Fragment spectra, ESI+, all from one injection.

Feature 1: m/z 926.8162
[926.8146,1.00] = C59H108NO6+ precursor;
[627.5342,0.85] = C41H71O4+;
[603.5360,0.65];
[653.5536,0.49];
[909.7889,0.46] = C59H105O6+ (NH3 lost);
[205.1949,0.38] = C15H25+;
[577.5118,0.37];
[578.5251,0.29];
[203.1432,0.23] = C14H19O+;
[363.2824,0.23];
[491.4016,0.16];
[231.2121,0.16];
[625.5193,0.15] = C41H69O4+;
[604.5305,0.15] = C38H70NO4+;
[723.8238,0.14];
[630.5458,0.13] = C40H72NO4+;
[654.5517,0.13];
[467.4308,0.13];
[654.8210,0.12];
[203.1776,0.11];
[597.4892,0.10];
[601.5137,0.10]
Best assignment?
Lipid: TG 56:5 (C59H104O6, [M+NH4]+).

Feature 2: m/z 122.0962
[122.0959,1.00] = C8H12N+ precursor;
[79.0550,0.19] = C6H7+ (C2H5N lost);
[107.0728,0.11] = C7H9N+•;
[53.0226,0.09];
[95.0408,0.08];
[65.0390,0.08] = C5H5+ (C3H7N lost);
[52.0187,0.07] = C3H2N+ (C5H10 lost);
[41.0337,0.07];
[68.0319,0.06];
[106.0622,0.03];
[95.1282,0.01];
[77.0366,0.01]
Best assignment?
C8H12N+; most likely C8H11N as [M+H]+. No structure assigned.
Candidates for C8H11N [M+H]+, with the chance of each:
2,4,6-Trimethylpyridine, Cc1cc(C)nc(C)c1 (0.28)
3,5-Xylidine, Cc1cc(C)cc(N)c1 (0.14)
2,5-Xylidine, Cc1ccc(C)c(N)c1 (0.09)
2,4-Dimethylaniline, Cc1ccc(N)c(C)c1 (0.06)
not listed (0.43)

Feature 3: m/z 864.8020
[565.5166,1.00] = C36H69O4+;
[591.5337,0.79] = C38H71O4+;
[577.5137,0.63];
[864.7916,0.32] = C54H106NO6+ precursor;
[566.5198,0.24];
[578.5144,0.14];
[746.6635,0.11];
[630.4632,0.10];
[388.9059,0.09];
[524.8455,0.09];
[270.2724,0.08];
[111.1177,0.08];
[567.3783,0.08];
[592.5261,0.07];
[660.7889,0.07];
[728.8463,0.07];
[740.7545,0.06];
[605.5470,0.06] = C39H73O4+;
[797.1281,0.05];
[566.8968,0.05];
[339.2824,0.05];
[593.6887,0.05]
What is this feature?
triacylglycerol; TG 51:1; C54H102O6; [M+NH4]+.

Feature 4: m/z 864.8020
[577.5179,1.00] = C37H69O4+;
[565.5190,0.89] = C36H69O4+;
[591.5339,0.72] = C38H71O4+;
[864.8037,0.26] = C54H106NO6+ precursor;
[578.5157,0.20];
[226.9486,0.12];
[81.0684,0.12];
[592.5353,0.12];
[563.4861,0.10];
[566.5119,0.09] = C35H68NO4+;
[576.8556,0.09];
[69.0700,0.09] = C5H9+;
[57.0712,0.09];
[728.7559,0.07];
[605.5419,0.07];
[313.2759,0.07];
[566.2036,0.06];
[71.0864,0.06];
[797.3193,0.05];
[552.5039,0.05];
[566.2396,0.05];
[354.8800,0.05]
What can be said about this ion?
Lipid: TG 51:1 (C54H102O6, [M+NH4]+). Sum composition; the individual chains are not resolved.

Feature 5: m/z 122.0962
[122.0971,1.00] = C8H12N+ precursor;
[77.0381,0.26] = C6H5+ (C2H7N lost);
[95.0434,0.16];
[67.0291,0.15];
[81.0699,0.11] = C6H9+ (C2H3N lost);
[66.0461,0.10];
[67.0536,0.10] = C5H7+ (C3H5N lost);
[79.0553,0.10];
[53.0395,0.08];
[107.0736,0.05] = C7H9N+•;
[104.0490,0.05];
[57.9344,0.03];
[94.0398,0.03];
[43.0307,0.02];
[96.0494,0.02];
[76.0201,0.02]
Annotation?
Ion formula C8H12N+; adduct and structure open.

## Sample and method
Organism: Homo sapiens
MS platform: 6545 Q-TOF LC/MS
Dataset: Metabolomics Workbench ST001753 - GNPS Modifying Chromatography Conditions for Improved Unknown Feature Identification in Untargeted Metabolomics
Keywords: GNPS
Accession: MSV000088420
